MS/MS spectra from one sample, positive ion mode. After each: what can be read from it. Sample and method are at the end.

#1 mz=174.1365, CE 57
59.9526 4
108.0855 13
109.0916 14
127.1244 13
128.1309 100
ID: Not annotated. Retention time: 416 s.

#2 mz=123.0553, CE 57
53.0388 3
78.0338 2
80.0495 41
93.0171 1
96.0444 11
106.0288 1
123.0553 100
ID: Putatively Nicotinamide (C6H6N2O, [M+H]+): N=C(O)c1cccnc1 No standard was run, so an isomer is possible. Retention time: 427 s.
Peak assignments: 123.0553 C6H7N2O+ (precursor); 106.0288 C6H4NO+ (loss of NH3); 96.0444 C5H6NO+ (loss of HCN); 80.0495 C5H6N+ (loss of HNCO); 78.0338 C5H4N+ (loss of CH3NO); 53.0388 C4H5+ (loss of C2H2N2O)

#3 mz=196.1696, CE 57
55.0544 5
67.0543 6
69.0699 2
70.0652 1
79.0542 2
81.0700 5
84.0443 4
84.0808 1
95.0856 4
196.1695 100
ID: Likely formula C12H21NO ([M+H]+, ion C12H22NO+). (p = 0.75). Retention time: 416 s.
Peak assignments: 196.1695 C12H22NO+ (precursor); 95.0856 C7H11+; 84.0808 C5H10N+; 84.0443 C4H6NO+; 81.0700 C6H9+; 79.0542 C6H7+; 70.0652 C4H8N+; 69.0699 C5H9+; 67.0543 C5H7+; 55.0544 C4H7+
Possible structures for C12H21NO [M+H]+ (probability): 5-[(E)-oct-1-enyl]pyrrolidin-2-one, CCCCCCC=CC1CCC(=O)N1: 0.17; something else: 0.83

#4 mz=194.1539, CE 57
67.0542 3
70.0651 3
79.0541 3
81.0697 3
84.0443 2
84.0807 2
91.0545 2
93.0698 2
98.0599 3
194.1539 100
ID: Likely formula C12H19NO ([M+H]+, ion C12H20NO+). (p = 0.86). Retention time: 420 s.
Peak assignments: 194.1539 C12H20NO+ (precursor); 98.0599 C5H8NO+ (loss of C7H12); 93.0698 C7H9+; 91.0545 C7H7+; 84.0807 C5H10N+; 84.0443 C4H6NO+; 81.0697 C6H9+; 79.0541 C6H7+; 70.0651 C4H8N+; 67.0542 C5H7+
Possible structures for C12H19NO [M+H]+ (probability): 1-azatricyclo[7.3.1.05,13]tridecan-2-one, O=C1CCC2CCCC3CCCN1C32: 0.15; 4-methyl-9-azatricyclo[7.3.0.03,5]dodecan-8-one, CC1C2CCC(=O)N3CCCC3CC12: 0.06; C=CCC1CCCC(=O)N2CCCC12: 0.05; something else: 0.74

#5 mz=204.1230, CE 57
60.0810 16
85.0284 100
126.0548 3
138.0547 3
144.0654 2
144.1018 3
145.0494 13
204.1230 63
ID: Neutral formula C9H17NO4 ([M+H]+); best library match Acetylcarnitine, SMILES CC(=O)OC(CC(=O)[O-])C[N+](C)(C)C. Retention time: 429 s.
Peak assignments: 204.1230 C9H18NO4+ (precursor); 145.0494 C6H9O4+ (loss of C3H9N); 144.1018 C7H14NO2+ (loss of C2H4O2); 85.0284 C4H5O2+ acylcarnitine marker; 60.0810 C3H10N+ protonated trimethylamine

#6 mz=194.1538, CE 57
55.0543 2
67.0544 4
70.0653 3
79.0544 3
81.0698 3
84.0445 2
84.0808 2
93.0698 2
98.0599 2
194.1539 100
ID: Likely formula C12H19NO ([M+H]+, ion C12H20NO+). (p = 0.86). Retention time: 424 s.
Peak assignments: 194.1539 C12H20NO+ (precursor); 98.0599 C5H8NO+ (loss of C7H12); 93.0698 C7H9+; 84.0808 C5H10N+; 84.0445 C4H6NO+; 81.0698 C6H9+; 79.0544 C6H7+; 70.0653 C4H8N+; 67.0544 C5H7+; 55.0543 C4H7+
Possible structures for C12H19NO [M+H]+ (probability): 1-azatricyclo[7.3.1.05,13]tridecan-2-one, O=C1CCC2CCCC3CCCN1C32: 0.15; 4-methyl-9-azatricyclo[7.3.0.03,5]dodecan-8-one, CC1C2CCC(=O)N3CCCC3CC12: 0.06; C=CCC1CCCC(=O)N2CCCC12: 0.05; something else: 0.74

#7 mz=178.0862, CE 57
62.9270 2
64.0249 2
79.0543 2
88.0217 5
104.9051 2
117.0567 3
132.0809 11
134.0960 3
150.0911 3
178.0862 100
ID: Ion formula C10H12NO2+; adduct and structure open. (p = 0.99). Retention time: 419 s.
Peak assignments: 178.0862 C10H12NO2+ (precursor); 150.0911 C9H12NO+ (loss of CO); 134.0960 C9H12N+ (loss of CO2); 132.0809 C9H10N+ (loss of CH2O2); 117.0567 C8H7N+•; 79.0543 C6H7+ (loss of C4H5NO2)

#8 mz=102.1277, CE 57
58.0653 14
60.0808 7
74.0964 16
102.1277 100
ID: Likely formula C6H15N ([M+H]+, ion C6H16N+). (p = 0.93). Retention time: 427 s.
Peak assignments: 102.1277 C6H16N+ (precursor); 74.0964 C4H12N+ (loss of C2H4); 60.0808 C3H10N+ (loss of C3H6); 58.0653 C3H8N+ (loss of C3H8)
Possible structures for C6H15N [M+H]+ (probability): Triethylamine, CCN(CC)CC: 0.39; hexylamine, CCCCCCN: 0.18; 1,3-Dimethylbutylamine, CC(C)CC(C)N: 0.03; something else: 0.40

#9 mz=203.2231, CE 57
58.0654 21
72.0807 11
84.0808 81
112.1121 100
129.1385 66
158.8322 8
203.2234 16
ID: Neutral formula C10H26N4 ([M+H]+); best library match Spermine, SMILES C(N)CCNCCCCNCCCN. Retention time: 427 s.
Peak assignments: 203.2234 C10H27N4+ (precursor); 129.1385 C7H17N2+ (*CCCCNCCCN); 84.0808 C5H10N+; 72.0807 C4H10N+; 58.0654 C3H8N+

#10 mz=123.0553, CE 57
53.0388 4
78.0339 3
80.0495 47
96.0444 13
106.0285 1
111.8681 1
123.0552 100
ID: C6H6N2O, seen as [M+H]+. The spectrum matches Nicotinamide, N=C(O)c1cccnc1 (MSI level 2). Retention time: 436 s.
Peak assignments: 123.0552 C6H7N2O+ (precursor); 106.0285 C6H4NO+ (loss of NH3); 96.0444 C5H6NO+ (loss of HCN); 80.0495 C5H6N+ (loss of HNCO); 78.0339 C5H4N+ (loss of CH3NO); 53.0388 C4H5+ (loss of C2H2N2O)

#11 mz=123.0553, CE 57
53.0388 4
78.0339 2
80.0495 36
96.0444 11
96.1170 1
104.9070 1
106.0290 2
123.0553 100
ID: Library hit: Nicotinamide; C6H6N2O; [M+H]+; N=C(O)c1cccnc1. Retention time: 418 s.
Peak assignments: 123.0553 C6H7N2O+ (precursor); 106.0290 C6H4NO+ (loss of NH3); 96.0444 C5H6NO+ (loss of HCN); 80.0495 C5H6N+ (loss of HNCO); 78.0339 C5H4N+ (loss of CH3NO); 53.0388 C4H5+ (loss of C2H2N2O)

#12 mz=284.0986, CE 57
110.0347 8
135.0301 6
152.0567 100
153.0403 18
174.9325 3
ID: Likely formula C10H13N5O5 ([M+H]+, ion C10H14N5O5+). (p = 1.00). Retention time: 428 s.
Peak assignments: 153.0403 C5H5N4O2+; 152.0567 C5H6N5O+; 135.0301 C5H3N4O+; 110.0347 C4H4N3O+
Possible structures for C10H13N5O5 [M+H]+ (probability): Guanosine, Nc1nc2c(ncn2C2OC(CO)C(O)C2O)c(=O)[nH]1: 0.43; something else: 0.57

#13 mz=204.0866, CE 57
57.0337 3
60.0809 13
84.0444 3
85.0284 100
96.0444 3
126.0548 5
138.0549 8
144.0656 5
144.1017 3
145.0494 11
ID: Ion formula C8H14NO5+; adduct and structure open. (p = 0.92). Retention time: 431 s.
Peak assignments: 145.0494 C6H9O4+ (loss of C2H5NO); 144.0656 C6H10NO3+ (loss of C2H4O2); 138.0549 C7H8NO2+ (loss of CH6O3); 126.0548 C6H8NO2+ (loss of C2H6O3); 85.0284 C4H5O2+; 60.0809 C3H10N+

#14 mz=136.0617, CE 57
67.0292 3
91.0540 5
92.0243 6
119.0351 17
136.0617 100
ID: Ion formula C5H6N5+; adduct and structure open. (p = 1.00). Retention time: 433 s.
Peak assignments: 136.0617 C5H6N5+ (precursor); 119.0351 C5H3N4+ (loss of NH3); 92.0243 C4H2N3+ (loss of CH4N2); 67.0292 C3H3N2+ (loss of C2H3N3)

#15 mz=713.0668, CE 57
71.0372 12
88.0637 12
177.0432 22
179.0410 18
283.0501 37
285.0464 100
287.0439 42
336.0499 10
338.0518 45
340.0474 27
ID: No confident match or formula. Retention time: 417 s.

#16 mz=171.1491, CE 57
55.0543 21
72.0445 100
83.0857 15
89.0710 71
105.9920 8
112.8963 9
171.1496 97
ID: Likely formula C9H18N2O ([M+H]+, ion C9H19N2O+). (p = 0.89). Retention time: 428 s.
Peak assignments: 171.1496 C9H19N2O+ (precursor); 89.0710 C3H9N2O+ (loss of C6H10); 83.0857 C6H11+ (loss of C3H8N2O); 72.0445 C3H6NO+ (loss of C6H13N); 55.0543 C4H7+
Possible structures for C9H18N2O [M+H]+ (probability): 3-Cyclohexyl-1,1-dimethylurea, CN(C)C(=O)NC1CCCCC1: 0.28; something else: 0.72

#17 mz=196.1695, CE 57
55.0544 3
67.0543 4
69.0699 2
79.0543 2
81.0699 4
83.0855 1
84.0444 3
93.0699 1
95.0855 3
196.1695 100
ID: Likely formula C12H21NO ([M+H]+, ion C12H22NO+). (p = 0.75). Retention time: 429 s.
Peak assignments: 196.1695 C12H22NO+ (precursor); 95.0855 C7H11+; 93.0699 C7H9+; 84.0444 C4H6NO+; 83.0855 C6H11+; 81.0699 C6H9+; 79.0543 C6H7+; 69.0699 C5H9+; 67.0543 C5H7+; 55.0544 C4H7+
Possible structures for C12H21NO [M+H]+ (probability): 5-[(E)-oct-1-enyl]pyrrolidin-2-one, CCCCCCC=CC1CCC(=O)N1: 0.16; something else: 0.84

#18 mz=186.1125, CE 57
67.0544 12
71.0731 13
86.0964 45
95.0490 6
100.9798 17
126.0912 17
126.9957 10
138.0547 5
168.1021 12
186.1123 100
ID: Ion formula C9H16NO3+; adduct and structure open. (p = 0.95). Retention time: 425 s.
Peak assignments: 186.1123 C9H16NO3+ (precursor); 168.1021 C9H14NO2+ (loss of H2O); 138.0547 C7H8NO2+ (loss of C2H8O); 126.0912 C7H12NO+ (loss of C2H4O2); 95.0490 C6H7O+ (loss of C3H9NO2); 86.0964 C5H12N+; 67.0544 C5H7+

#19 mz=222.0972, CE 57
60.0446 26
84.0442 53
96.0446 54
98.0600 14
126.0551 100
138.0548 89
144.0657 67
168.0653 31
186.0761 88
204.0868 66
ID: C8H15NO6, seen as [M+H]+. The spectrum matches N-acetylglucosamine, CC(O)=NC1C(O)OC(CO)C(O)C1O (MSI level 2). Could also be N-Acetyl-D-Mannosamine (CC(=O)NC(C=O)C(O)C(O)C(O)CO). Retention time: 434 s.
Peak assignments: 204.0868 C8H14NO5+ (loss of H2O); 186.0761 C8H12NO4+ (loss of 2 H2O); 168.0653 C8H10NO3+ (loss of 3 H2O); 144.0657 C6H10NO3+ (loss of C2H6O3); 138.0548 C7H8NO2+ (loss of CH8O4); 126.0551 C6H8NO2+ (loss of C2H8O4); 98.0600 C5H8NO+; 96.0446 C5H6NO+; 84.0442 C4H6NO+; 60.0446 C2H6NO+

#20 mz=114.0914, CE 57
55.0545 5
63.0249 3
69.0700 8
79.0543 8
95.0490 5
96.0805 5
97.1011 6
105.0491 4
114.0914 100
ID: Likely formula C6H11NO ([M+H]+, ion C6H12NO+). (p = 0.93). Retention time: 427 s.
Peak assignments: 114.0914 C6H12NO+ (precursor); 96.0805 C6H10N+ (loss of H2O); 79.0543 C6H7+ (loss of H2O + NH3); 69.0700 C5H9+ (loss of CH3NO); 55.0545 C4H7+ (loss of C2H5NO)
Possible structures for C6H11NO [M+H]+ (probability): Caprolactam, OC1=NCCCCC1: 0.37; something else: 0.63

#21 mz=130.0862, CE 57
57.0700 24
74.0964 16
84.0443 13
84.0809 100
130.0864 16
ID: Likely formula C6H11NO2 ([M+H]+, ion C6H12NO2+). (p = 1.00). Retention time: 428 s.
Peak assignments: 130.0864 C6H12NO2+ (precursor); 84.0809 C5H10N+ (loss of CH2O2); 84.0443 C4H6NO+ (loss of C2H6O); 74.0964 C4H12N+ (loss of C2O2); 57.0700 C4H9+ (loss of C2H3NO2)
Possible structures for C6H11NO2 [M+H]+ (probability): Pipecolic acid, O=C(O)C1CCCCN1: 0.10; something else: 0.90

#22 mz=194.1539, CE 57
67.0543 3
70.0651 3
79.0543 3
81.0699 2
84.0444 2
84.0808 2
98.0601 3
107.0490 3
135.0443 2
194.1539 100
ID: Likely formula C12H19NO ([M+H]+, ion C12H20NO+). (p = 0.73). Retention time: 433 s.
Peak assignments: 194.1539 C12H20NO+ (precursor); 107.0490 C7H7O+ (loss of C5H13N); 98.0601 C5H8NO+ (loss of C7H12); 84.0808 C5H10N+; 84.0444 C4H6NO+; 81.0699 C6H9+; 79.0543 C6H7+; 70.0651 C4H8N+; 67.0543 C5H7+
Possible structures for C12H19NO [M+H]+ (probability): 1-azatricyclo[7.3.1.05,13]tridecan-2-one, O=C1CCC2CCCC3CCCN1C32: 0.16; something else: 0.84

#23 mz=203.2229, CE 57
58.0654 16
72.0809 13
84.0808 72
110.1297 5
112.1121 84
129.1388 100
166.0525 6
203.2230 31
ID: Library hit: Spermine; C10H26N4; [M+H]+; NCCCNCCCCNCCCN. Retention time: 436 s.
Peak assignments: 203.2230 C10H27N4+ (precursor); 129.1388 C7H17N2+ (*CCCCNCCCN); 84.0808 C5H10N+; 72.0809 C4H10N+; 58.0654 C3H8N+

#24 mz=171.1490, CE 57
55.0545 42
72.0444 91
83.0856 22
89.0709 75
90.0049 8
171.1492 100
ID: Likely formula C9H18N2O ([M+H]+, ion C9H19N2O+). (p = 0.98). Retention time: 423 s.
Peak assignments: 171.1492 C9H19N2O+ (precursor); 89.0709 C3H9N2O+ (loss of C6H10); 83.0856 C6H11+ (loss of C3H8N2O); 72.0444 C3H6NO+ (loss of C6H13N); 55.0545 C4H7+
Possible structures for C9H18N2O [M+H]+ (probability): 3-Cyclohexyl-1,1-dimethylurea, CN(C)C(=O)NC1CCCCC1: 0.26; something else: 0.74

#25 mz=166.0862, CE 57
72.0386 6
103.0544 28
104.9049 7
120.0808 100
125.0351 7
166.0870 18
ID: Likely formula C9H11NO2 ([M+H]+, ion C9H12NO2+). (p = 0.97). Retention time: 419 s.
Peak assignments: 166.0870 C9H12NO2+ (precursor); 120.0808 C8H10N+ (loss of CH2O2); 103.0544 C8H7+ (loss of CH5NO2)
Possible structures for C9H11NO2 [M+H]+ (probability): Phenylalanine, NC(Cc1ccccc1)C(=O)O: 0.32; Atrolactamide, CC(O)(C(N)=O)c1ccccc1: 0.03; something else: 0.65

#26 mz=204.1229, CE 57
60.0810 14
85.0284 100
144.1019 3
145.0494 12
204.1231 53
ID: [M+H]+, C9H17NO4, CC(=O)OC(CC(=O)[O-])C[N+](C)(C)C, Acetylcarnitine [level 2]. Retention time: 425 s.
Peak assignments: 204.1231 C9H18NO4+ (precursor); 145.0494 C6H9O4+ (loss of C3H9N); 144.1019 C7H14NO2+ (loss of C2H4O2); 85.0284 C4H5O2+ acylcarnitine marker; 60.0810 C3H10N+ protonated trimethylamine

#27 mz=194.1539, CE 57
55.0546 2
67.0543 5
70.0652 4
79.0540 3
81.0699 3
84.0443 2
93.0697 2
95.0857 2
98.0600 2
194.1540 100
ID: Likely formula C12H19NO ([M+H]+, ion C12H20NO+). (p = 0.83). Retention time: 415 s.
Peak assignments: 194.1540 C12H20NO+ (precursor); 98.0600 C5H8NO+ (loss of C7H12); 95.0857 C7H11+ (loss of C5H9NO); 93.0697 C7H9+; 84.0443 C4H6NO+; 81.0699 C6H9+; 79.0540 C6H7+; 70.0652 C4H8N+; 67.0543 C5H7+; 55.0546 C4H7+
Possible structures for C12H19NO [M+H]+ (probability): 1-azatricyclo[7.3.1.05,13]tridecan-2-one, O=C1CCC2CCCC3CCCN1C32: 0.15; 4-methyl-9-azatricyclo[7.3.0.03,5]dodecan-8-one, CC1C2CCC(=O)N3CCCC3CC12: 0.06; C=CCC1CCCC(=O)N2CCCC12: 0.05; something else: 0.74

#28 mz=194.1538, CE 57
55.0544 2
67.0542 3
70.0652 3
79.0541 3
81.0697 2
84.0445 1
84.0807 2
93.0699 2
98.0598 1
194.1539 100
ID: Likely formula C12H19NO ([M+H]+, ion C12H20NO+). (p = 0.85). Retention time: 429 s.
Peak assignments: 194.1539 C12H20NO+ (precursor); 98.0598 C5H8NO+ (loss of C7H12); 93.0699 C7H9+; 84.0807 C5H10N+; 84.0445 C4H6NO+; 81.0697 C6H9+; 79.0541 C6H7+; 70.0652 C4H8N+; 67.0542 C5H7+; 55.0544 C4H7+
Possible structures for C12H19NO [M+H]+ (probability): 1-azatricyclo[7.3.1.05,13]tridecan-2-one, O=C1CCC2CCCC3CCCN1C32: 0.15; 4-methyl-9-azatricyclo[7.3.0.03,5]dodecan-8-one, CC1C2CCC(=O)N3CCCC3CC12: 0.06; C=CCC1CCCC(=O)N2CCCC12: 0.05; something else: 0.74

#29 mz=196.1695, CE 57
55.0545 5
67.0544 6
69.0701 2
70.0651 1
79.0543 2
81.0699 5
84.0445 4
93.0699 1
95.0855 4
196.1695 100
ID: Ion formula C12H22NO+; adduct and structure open. (p = 1.00). Retention time: 425 s.
Peak assignments: 196.1695 C12H22NO+ (precursor); 95.0855 C7H11+; 93.0699 C7H9+; 84.0445 C4H6NO+; 81.0699 C6H9+; 79.0543 C6H7+; 70.0651 C4H8N+; 69.0701 C5H9+; 67.0544 C5H7+; 55.0545 C4H7+

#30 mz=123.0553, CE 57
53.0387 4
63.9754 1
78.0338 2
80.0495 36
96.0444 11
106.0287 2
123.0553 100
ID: [M+H]+, C6H6N2O, N=C(O)c1cccnc1, Nicotinamide [level 2] Isomers are not excluded. Retention time: 431 s.
Peak assignments: 123.0553 C6H7N2O+ (precursor); 106.0287 C6H4NO+ (loss of NH3); 96.0444 C5H6NO+ (loss of HCN); 80.0495 C5H6N+ (loss of HNCO); 78.0338 C5H4N+ (loss of CH3NO); 53.0387 C4H5+ (loss of C2H2N2O)

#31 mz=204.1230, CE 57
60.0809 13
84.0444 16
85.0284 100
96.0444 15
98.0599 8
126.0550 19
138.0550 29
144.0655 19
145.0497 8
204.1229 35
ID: Ion formula C9H18NO4+; adduct and structure open. Likely class: Fatty Acyls. (p = 1.00). Retention time: 434 s.
Peak assignments: 204.1229 C9H18NO4+ (precursor); 145.0497 C6H9O4+ (loss of C3H9N); 144.0655 C6H10NO3+ (loss of C3H8O); 138.0550 C7H8NO2+ (loss of C2H10O2); 126.0550 C6H8NO2+ (loss of C3H10O2); 98.0599 C5H8NO+; 96.0444 C5H6NO+; 85.0284 C4H5O2+; 84.0444 C4H6NO+; 60.0809 C3H10N+

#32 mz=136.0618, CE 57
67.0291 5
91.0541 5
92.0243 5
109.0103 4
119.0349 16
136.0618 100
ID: Ion formula C5H6N5+; adduct and structure open. (p = 1.00). Retention time: 420 s.
Peak assignments: 136.0618 C5H6N5+ (precursor); 119.0349 C5H3N4+ (loss of NH3); 92.0243 C4H2N3+ (loss of CH4N2); 67.0291 C3H3N2+ (loss of C2H3N3)

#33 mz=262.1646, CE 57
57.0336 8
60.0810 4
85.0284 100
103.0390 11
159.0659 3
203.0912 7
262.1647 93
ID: Lipid: CAR 5:0;O (C12H23NO5, [M+H]+). Retention time: 422 s.
Peak assignments: 262.1647 C12H24NO5+ (precursor); 203.0912 C9H15O5+ (loss of C3H9N); 103.0390 C4H7O3+; 85.0284 C4H5O2+; 60.0810 C3H10N+; 57.0336 C3H5O+

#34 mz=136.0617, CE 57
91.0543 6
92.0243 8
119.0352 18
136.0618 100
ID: Ion formula C5H6N5+; adduct and structure open. (p = 1.00). Retention time: 425 s.
Peak assignments: 136.0618 C5H6N5+ (precursor); 119.0352 C5H3N4+ (loss of NH3); 92.0243 C4H2N3+ (loss of CH4N2)

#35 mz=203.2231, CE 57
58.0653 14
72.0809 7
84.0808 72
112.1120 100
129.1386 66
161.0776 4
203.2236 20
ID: [M+H]+ of Spermine (C10H26N4); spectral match. NCCCNCCCCNCCCN. Retention time: 431 s.
Peak assignments: 203.2236 C10H27N4+ (precursor); 129.1386 C7H17N2+ (*CCCCNCCCN); 84.0808 C5H10N+; 72.0809 C4H10N+; 58.0653 C3H8N+

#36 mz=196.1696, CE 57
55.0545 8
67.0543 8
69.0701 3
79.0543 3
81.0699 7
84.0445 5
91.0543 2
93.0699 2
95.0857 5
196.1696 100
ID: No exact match. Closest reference: N-Octyl-2-pyrrolidone, CCCCCCCCN1CCCC1=O ([M+H]+ 198.1852), shifted by -2.0157 (-H2). 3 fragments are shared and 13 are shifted. Ion C12H22NO+, neutral C12H21NO. Reads as two fewer hydrogens (one more ring or double bond). The scaffold is a hypothesis. Retention time: 433 s.
Peak assignments: 196.1696 C12H22NO+ (precursor); 95.0857 C7H11+; 93.0699 C7H9+; 91.0543 C7H7+; 84.0445 C4H6NO+; 81.0699 C6H9+; 79.0543 C6H7+; 69.0701 C5H9+; 67.0543 C5H7+; 55.0545 C4H7+

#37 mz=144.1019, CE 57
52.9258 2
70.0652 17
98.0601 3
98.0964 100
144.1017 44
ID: Ion formula C7H14NO2+; adduct and structure open. (p = 1.00). Retention time: 434 s.
Peak assignments: 144.1017 C7H14NO2+ (precursor); 98.0964 C6H12N+ (loss of CH2O2); 70.0652 C4H8N+ (loss of C3H6O2)

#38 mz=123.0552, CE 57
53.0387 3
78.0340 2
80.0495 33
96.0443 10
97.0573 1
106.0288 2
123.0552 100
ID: Neutral formula C6H6N2O ([M+H]+); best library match Nicotinamide, SMILES N=C(O)c1cccnc1. Retention time: 422 s.
Peak assignments: 123.0552 C6H7N2O+ (precursor); 106.0288 C6H4NO+ (loss of NH3); 96.0443 C5H6NO+ (loss of HCN); 80.0495 C5H6N+ (loss of HNCO); 78.0340 C5H4N+ (loss of CH3NO); 53.0387 C4H5+ (loss of C2H2N2O)

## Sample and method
Organism or sample type: Homo sapiens; Rickettsia parkeri
Mass spectrometer: Thermo Q Exactive HF hybrid Orbitrap
Study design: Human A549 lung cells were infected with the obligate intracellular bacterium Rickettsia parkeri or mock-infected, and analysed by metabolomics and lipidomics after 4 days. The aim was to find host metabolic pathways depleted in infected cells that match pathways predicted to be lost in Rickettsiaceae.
This injection: time: 4 days; strain: A549; treatment: Rickettsia parkeri infection; material: A549 cells; genotype: Rickettsia parkeri & human
Project: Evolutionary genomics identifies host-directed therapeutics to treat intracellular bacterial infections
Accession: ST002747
